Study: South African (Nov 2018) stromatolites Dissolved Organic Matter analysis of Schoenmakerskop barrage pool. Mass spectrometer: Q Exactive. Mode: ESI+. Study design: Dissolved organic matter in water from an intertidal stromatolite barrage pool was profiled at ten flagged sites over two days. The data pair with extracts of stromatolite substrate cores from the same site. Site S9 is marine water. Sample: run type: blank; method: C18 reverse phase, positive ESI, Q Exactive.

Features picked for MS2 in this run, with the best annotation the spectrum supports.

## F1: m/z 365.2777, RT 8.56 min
365.277 : 100 (precursor) / 307.272 : 52 (C17H36N2NaO+ (loss of C2H2O2)) / 262.214 : 43 (C15H29NNaO+) / 126.053 : 40 (C4H9NNaO2+) / 240.232 : 25 (C15H30NO+)
Assignment: Lauramidopropyl betaine, CCCCCCCCCCCC(=O)NCCC[N+](C)(C)CC(=O)[O-] or a close isomer (C19H38N2O3, [M+Na]+). Class: Carboxylic acids and derivatives.
Possible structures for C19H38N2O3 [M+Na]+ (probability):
  94% Lauramidopropyl betaine, CCCCCCCCCCCC(=O)NCCC[N+](C)(C)CC(=O)[O-]
  6% other

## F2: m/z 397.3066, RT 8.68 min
154.123 : 100 (C9H16NO+) / 171.149 : 67 (C9H19N2O+) / 379.313 : 17 / 361.286 : 12 (C22H37N2O2+ (loss of 2 H2O)) / 226.180 : 9 (C13H24NO2+) / 109.101 : 7 (C8H13+) / 153.139 : 5 (C9H17N2+) / 362.268 : 3 / 137.096 : 3 / 93.070 : 3 / 125.935 : 2 / 91.054 : 2 / 220.194 : 2 / 245.172 : 2 / 334.358 : 2
Assignment: C22H41N2O4+; most likely C22H40N2O4 as [M+H]+. No structure assigned.
Possible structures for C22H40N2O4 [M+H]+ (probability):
  11% NC(=O)CC1(CNC(=O)CCCCCCCCCCCC(=O)O)CCCCC1 (in silico)
  89% other

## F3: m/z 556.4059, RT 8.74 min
117.091 : 100 (C6H13O2+) / 115.075 : 90 (C6H11O2+) / 175.133 : 35 (C9H19O3+) / 97.065 : 17 (C6H9O+) / 233.175 : 15 (C12H25O4+) / 101.096 : 7 (C6H13O+) / 138.136 : 6 / 509.692 : 6 / 87.044 : 5 (C4H7O2+) / 111.081 : 5 (C7H11O+) / 348.925 : 5 / 315.161 : 5 / 270.128 : 5
Assignment: C27H58NO10+; most likely C27H54O10 as [M+NH4]+. No structure assigned.

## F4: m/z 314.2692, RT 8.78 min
279.232 : 100 (C18H31O2+ (loss of H2O + NH3)) / 95.086 : 82 (C7H11+) / 81.070 : 69 (C6H9+) / 261.222 : 46 (C18H29O+ (loss of 2 H2O + NH3)) / 243.211 : 38 (C18H27+ (loss of H9NO3)) / 109.101 : 35 (C8H13+) / 147.117 : 30 (C11H15+) / 121.101 : 29 (C9H13+) / 163.148 : 28 (C12H19+) / 135.117 : 25 (C10H15+) / 149.133 : 25 (C11H17+) / 83.086 : 23 (C6H11+) / 123.117 : 23 (C9H15+) / 107.085 : 23 (C8H11+) / 113.096 : 22 (C7H13O+) / 296.259 : 20 (C18H34NO2+ (loss of H2O)) / 133.101 : 20 (C10H13+) / 93.070 : 19 (C7H9+) / 85.101 : 19 (C6H13+) / 278.247 : 18 (C18H32NO+ (loss of 2 H2O)) / 99.080 : 18 (C6H11O+) / 137.132 : 18 (C10H17+) / 184.170 : 14 (C11H22NO+) / 173.133 : 14 / 97.101 : 13 (C7H13+) / 167.143 : 13 (C11H19O+) / 119.086 : 13 (C9H11+) / 91.054 : 13 (C7H7+)
Assignment: Ion formula C18H36NO3+; adduct and structure open.

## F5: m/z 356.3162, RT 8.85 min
356.316 : 100 (precursor) / 256.227 : 66 (C15H30NO2+) / 199.169 : 42 (C12H23O2+) / 216.196 : 15 (C12H26NO2+) / 102.092 : 7 (C5H12NO+) / 85.065 : 5 (C5H9O+) / 123.117 : 3 (C9H15+) / 95.086 : 2 / 84.081 : 2 / 90.977 : 2 / 81.070 : 2 / 300.255 : 2 / 107.050 : 1
Assignment: C21H42NO3+; most likely C21H41NO3 as [M+H]+. No structure assigned. Class: Fatty Acyls.
Possible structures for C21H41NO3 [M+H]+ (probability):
  14% CCCCCCCCCC(=O)OCCN1C(C)(C)CC(O)CC1(C)C (in silico)
  5% CC1CC(OCC(O)CN2C(C)(C)CC(O)CC2(C)C)CC(C)(C)C1
  81% other

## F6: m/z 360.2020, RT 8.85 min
169.086 : 100 (C9H13O3+) / 195.102 : 21 (C11H15O3+) / 201.112 : 12 (C10H17O4+) / 167.107 : 9 (C10H15O2+) / 297.169 : 7 (C16H25O5+ (loss of CH5NO2)) / 315.180 : 6 (C16H27O6+ (loss of CH3NO)) / 241.107 : 5 (C12H17O5+) / 197.153 : 5 (C12H21O2+) / 213.112 : 4 (C11H17O4+) / 139.039 : 3 / 153.091 : 3 / 123.080 : 2 / 101.023 : 2 / 99.044 : 2 / 119.086 : 2 / 95.086 : 2
Assignment: Ion formula C17H30NO7+; adduct and structure open.

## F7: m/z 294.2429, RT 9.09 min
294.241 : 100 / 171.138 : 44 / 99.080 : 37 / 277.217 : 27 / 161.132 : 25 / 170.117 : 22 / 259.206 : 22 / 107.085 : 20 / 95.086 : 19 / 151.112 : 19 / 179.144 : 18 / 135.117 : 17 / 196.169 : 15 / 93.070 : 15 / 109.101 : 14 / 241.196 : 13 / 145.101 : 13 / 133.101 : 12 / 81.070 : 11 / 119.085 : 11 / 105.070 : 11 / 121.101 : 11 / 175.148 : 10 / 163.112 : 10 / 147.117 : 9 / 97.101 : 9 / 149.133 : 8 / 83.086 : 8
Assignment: No confident match or formula.

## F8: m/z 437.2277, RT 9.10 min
437.227 : 100 (precursor) / 337.138 : 24 (C12H27NaO7P+) / 237.050 : 15 (C6H15NaO6P+) / 157.083 : 15 (C6H14NaO3+) / 146.981 : 12 (C2H5NaO4P+) / 221.055 : 7 (C6H15NaO5P+) / 219.040 : 4 / 120.966 : 3 / 213.866 : 3 / 131.085 : 3 (C10H11+) / 183.074 : 2 / 82.042 : 2
Assignment: C18H39NaO8P+; most likely C18H39O8P as [M+Na]+. No structure assigned. Class: Organic phosphoric acids and derivatives.
Possible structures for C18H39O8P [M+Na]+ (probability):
  36% bis(2-butoxyethyl) 2-(4-hydroxybutoxy)ethyl phosphate, CCCCOCCOP(=O)(OCCOCCCC)OCCOCCCCO
  25% bis(2-butoxyethyl) 2-(3-hydroxybutoxy)ethyl phosphate, CCCCOCCOP(=O)(OCCOCCCC)OCCOCCC(C)O
  4% bis(2-butoxyethyl) 2-(2-hydroxybutoxy)ethyl phosphate, CCCCOCCOP(=O)(OCCOCCCC)OCCOCC(O)CC (in silico)
  35% other

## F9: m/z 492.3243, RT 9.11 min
363.172 : 100 (C20H28O4P+) / 307.109 : 55 (C16H20O4P+) / 251.047 : 46 (C12H12O4P+) / 419.234 : 39 (C24H36O4P+ (loss of C4H11N)) / 475.296 : 15 (C28H44O4P+ (loss of NH3))
Assignment: Ion formula C28H47NO4P+; adduct and structure open.

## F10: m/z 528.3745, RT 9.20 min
87.044 : 100 (C4H7O2+) / 117.091 : 48 (C6H13O2+) / 175.133 : 19 (C9H19O3+) / 233.174 : 6 (C12H25O4+) / 115.075 : 6 (C6H11O2+) / 203.128 : 3 / 101.096 : 3 / 511.348 : 3
Assignment: C25H54NO10+; most likely C25H50O10 as [M+NH4]+. No structure assigned.

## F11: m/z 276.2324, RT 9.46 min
259.206 : 100 (C18H27O+ (loss of NH3)) / 175.148 : 71 (C13H19+) / 276.232 : 70 (precursor) / 161.133 : 63 (C12H17+) / 241.195 : 59 (C18H25+ (loss of H2O + NH3)) / 217.195 : 51 (C16H25+ (loss of C2H5NO)) / 119.086 : 50 (C9H11+) / 133.101 : 44 (C10H13+) / 147.117 : 41 (C11H15+) / 93.070 : 41 (C7H9+) / 121.101 : 38 (C9H13+) / 135.117 : 36 (C10H15+) / 149.132 : 35 (C11H17+) / 107.086 : 34 (C8H11+) / 105.070 : 30 (C8H9+) / 171.117 : 30 / 81.070 : 25 (C6H9+) / 95.085 : 24 (C7H11+) / 163.148 : 23 (C12H19+) / 91.054 : 22 (C7H7+) / 185.132 : 21 / 79.054 : 20 (C6H7+) / 159.117 : 18 (C12H15+) / 231.210 : 17 (C17H27+ (loss of CH3NO)) / 131.086 : 15 (C10H11+) / 145.101 : 14 (C11H13+) / 157.101 : 14 / 109.101 : 13 (C8H13+)
Assignment: Ion formula C18H30NO+; adduct and structure open.

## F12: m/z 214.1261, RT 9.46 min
102.001 : 100 (C3H4NOS+) / 214.126 : 57 (precursor)
Assignment: Octhilinone, CCCCCCCCn1sccc1=O; C11H19NOS, [M+H]+. No standard was run.
Possible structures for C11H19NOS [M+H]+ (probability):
  93% Octhilinone, CCCCCCCCn1sccc1=O
  7% other

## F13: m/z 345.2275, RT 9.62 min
111.044 : 100 (C6H7O2+) / 101.060 : 83 (C5H9O2+) / 129.055 : 80 (C6H9O3+) / 147.065 : 71 (C6H11O4+) / 181.159 : 53 (C12H21O+) / 199.169 : 47 (C12H23O2+) / 163.148 : 45 (C12H19+) / 135.081 : 21 (C9H11O+) / 95.086 : 17 (C7H11+) / 81.070 : 16 (C6H9+) / 309.207 : 16 (C18H29O4+ (loss of 2 H2O)) / 121.101 : 16 (C9H13+) / 83.049 : 15 (C5H7O+) / 107.086 : 13 (C8H11+) / 83.086 : 12 (C6H11+) / 93.070 : 12 (C7H9+) / 97.101 : 10 (C7H13+) / 111.080 : 9 (C7H11O+) / 133.102 : 9 (C10H13+) / 123.117 : 7 (C9H15+) / 109.101 : 7 (C8H13+) / 125.096 : 7 (C8H13O+) / 119.086 : 7 (C9H11+) / 89.060 : 7 (C4H9O2+) / 97.065 : 6 (C6H9O+) / 327.221 : 6 / 135.117 : 6 (C10H15+) / 327.156 : 5
Assignment: C18H33O6+; most likely C18H32O6 as [M+H]+. No structure assigned.
Possible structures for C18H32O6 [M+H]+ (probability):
  12% O=C(O)CCCCCCCCCCCOC(=O)CCCCC(=O)O (in silico)
  88% other

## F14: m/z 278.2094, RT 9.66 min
278.209 : 100 (precursor) / 95.085 : 34 (C7H11+) / 261.221 : 30 / 81.070 : 29 (C6H9+) / 243.211 : 19 / 109.101 : 18 (C8H13+) / 123.117 : 12 (C9H15+) / 121.101 : 12 (C9H13+) / 93.070 : 11 (C7H9+) / 107.086 : 11 (C8H11+) / 163.148 : 10 (C12H19+) / 135.117 : 10 (C10H15+) / 149.133 : 9 (C11H17+) / 137.133 : 8 (C10H17+) / 177.163 : 8 (C13H21+) / 173.133 : 6 (C13H17+) / 161.133 : 6 (C12H17+) / 145.101 : 6 (C11H13+) / 79.054 : 6 (C6H7+) / 131.085 : 5 (C10H11+) / 133.101 : 5 (C10H13+) / 159.117 : 5 (C12H15+) / 147.117 : 5 (C11H15+) / 83.086 : 4 (C6H11+) / 187.148 : 4 (C14H19+ (loss of CH10NNaO2)) / 97.101 : 4 (C7H13+) / 91.054 : 3 (C7H7+) / 100.076 : 3 (C5H10NO+)
Assignment: Ion formula C15H29NNaO2+; adduct and structure open. This ion alone may not settle the call.

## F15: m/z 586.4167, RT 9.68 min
87.044 : 100 (C4H7O2+) / 117.091 : 39 (C6H13O2+) / 175.133 : 16 (C9H19O3+) / 115.075 : 7 (C6H11O2+) / 203.128 : 5 (C10H19O4+) / 233.174 : 5 (C12H25O4+) / 89.060 : 3 / 133.087 : 3 / 101.096 : 3 / 99.080 : 3
Assignment: C28H60NO11+; most likely C28H56O11 as [M+NH4]+. No structure assigned.

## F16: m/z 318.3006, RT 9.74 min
318.299 : 100 (precursor) / 270.279 : 33 (C17H36NO+ (loss of CH4O2)) / 88.076 : 8 (C4H10NO+) / 122.081 : 6 (C4H12NO3+) / 118.086 : 3 (C5H12NO2+) / 300.290 : 2 (C18H38NO2+ (loss of H2O)) / 86.060 : 1
Assignment: Ion formula C18H40NO3+; adduct and structure open.
Possible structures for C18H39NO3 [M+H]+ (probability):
  27% N,N-bis(2-hydroxyethyl)tetradecan-1-amine oxide, CCCCCCCCCCCCCC[N+]([O-])(CCO)CCO
  73% other

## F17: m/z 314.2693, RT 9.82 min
279.231 : 100 (C18H31O2+ (loss of H2O + NH3)) / 261.221 : 75 (C18H29O+ (loss of 2 H2O + NH3)) / 95.086 : 59 (C7H11+) / 296.259 : 52 (C18H34NO2+ (loss of H2O)) / 81.070 : 44 (C6H9+) / 269.267 : 35 / 121.101 : 34 (C9H13+) / 93.070 : 31 (C7H9+) / 261.189 : 30 / 107.086 : 26 (C8H11+) / 243.210 : 26 (C18H27+ (loss of H9NO3)) / 278.248 : 25 (C18H32NO+ (loss of 2 H2O)) / 135.117 : 24 (C10H15+) / 155.143 : 23 (C10H19O+) / 109.101 : 20 (C8H13+) / 123.117 : 19 (C9H15+) / 279.196 : 17 / 79.054 : 17 (C6H7+) / 268.097 : 17 / 103.039 : 16 (C4H7O3+) / 149.060 : 16 / 119.086 : 14 (C9H11+) / 137.132 : 13 (C10H17+) / 175.148 : 13 / 147.117 : 12 (C11H15+) / 219.210 : 11 (C16H27+ (loss of C2H9NO3)) / 159.117 : 11 (C12H15+) / 177.164 : 11
Assignment: Ion formula C18H36NO3+; adduct and structure open.

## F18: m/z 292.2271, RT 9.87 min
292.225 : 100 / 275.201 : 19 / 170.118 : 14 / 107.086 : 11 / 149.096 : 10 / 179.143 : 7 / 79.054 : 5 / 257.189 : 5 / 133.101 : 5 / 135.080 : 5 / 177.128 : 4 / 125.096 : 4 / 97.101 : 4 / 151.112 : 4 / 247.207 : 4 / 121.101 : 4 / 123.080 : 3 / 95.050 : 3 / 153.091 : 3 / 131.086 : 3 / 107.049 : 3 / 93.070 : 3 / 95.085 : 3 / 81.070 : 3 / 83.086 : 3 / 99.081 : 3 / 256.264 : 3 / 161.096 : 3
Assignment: Unknown.

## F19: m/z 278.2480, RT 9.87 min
95.086 : 100 (C7H11+) / 81.070 : 97 (C6H9+) / 261.221 : 78 (C18H29O+ (loss of NH3)) / 109.101 : 53 (C8H13+) / 243.211 : 53 (C18H27+ (loss of H2O + NH3)) / 121.101 : 40 (C9H13+) / 93.070 : 35 (C7H9+) / 135.117 : 33 (C10H15+) / 163.148 : 32 (C12H19+) / 107.086 : 31 (C8H11+) / 278.248 : 30 (precursor) / 123.117 : 29 (C9H15+) / 149.132 : 29 (C11H17+) / 173.132 : 25 / 177.164 : 22 (C13H21+) / 131.086 : 20 (C10H11+) / 159.117 : 20 / 79.054 : 19 (C6H7+) / 137.132 : 18 (C10H17+) / 145.101 : 18 (C11H13+) / 161.132 : 17 (C12H17+) / 147.117 : 16 (C11H15+) / 187.148 : 15 / 83.086 : 15 (C6H11+) / 133.101 : 13 (C10H13+) / 119.086 : 13 (C9H11+) / 233.226 : 13 (C17H29+ (loss of CH3NO)) / 151.148 : 12 (C11H19+)
Assignment: Ion formula C18H32NO+; adduct and structure open.

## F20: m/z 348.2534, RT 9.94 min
292.191 : 100 (C17H26NO3+ (loss of C4H8)) / 348.252 : 67 (precursor) / 236.128 : 64 (C13H18NO3+) / 88.076 : 49 (C4H10NO+) / 107.049 : 5 (C7H7O+) / 91.054 : 4 (C7H7+) / 163.112 : 4 / 219.174 : 3
Assignment: Ion formula C21H34NO3+; adduct and structure open.

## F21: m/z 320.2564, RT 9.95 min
320.257 : 100 (precursor) / 214.253 : 10 (C14H32N+) / 107.049 : 7 (C7H7O+) / 279.116 : 5 / 95.086 : 4 (C7H11+) / 197.190 : 4 (C13H25O+) / 121.102 : 3 (C9H13+) / 81.070 : 3 (C6H9+) / 80.948 : 3 / 135.117 : 3 (C10H15+) / 133.101 : 3 (C10H13+) / 147.116 : 2 (C11H15+) / 126.092 : 2 (C7H12NO+) / 164.861 : 2 / 228.800 : 2 / 85.065 : 2 (C5H9O+) / 117.857 : 2 / 288.909 : 2
Assignment: Ion formula C18H35NNaO2+; adduct and structure open. This ion alone may not settle the call.

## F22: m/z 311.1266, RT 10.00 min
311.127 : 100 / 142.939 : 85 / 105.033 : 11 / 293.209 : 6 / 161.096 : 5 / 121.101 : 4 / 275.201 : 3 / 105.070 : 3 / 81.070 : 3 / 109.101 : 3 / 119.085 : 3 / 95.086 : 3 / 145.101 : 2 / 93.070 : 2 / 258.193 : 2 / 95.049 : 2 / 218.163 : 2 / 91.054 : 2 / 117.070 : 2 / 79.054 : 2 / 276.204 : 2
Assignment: No annotation.
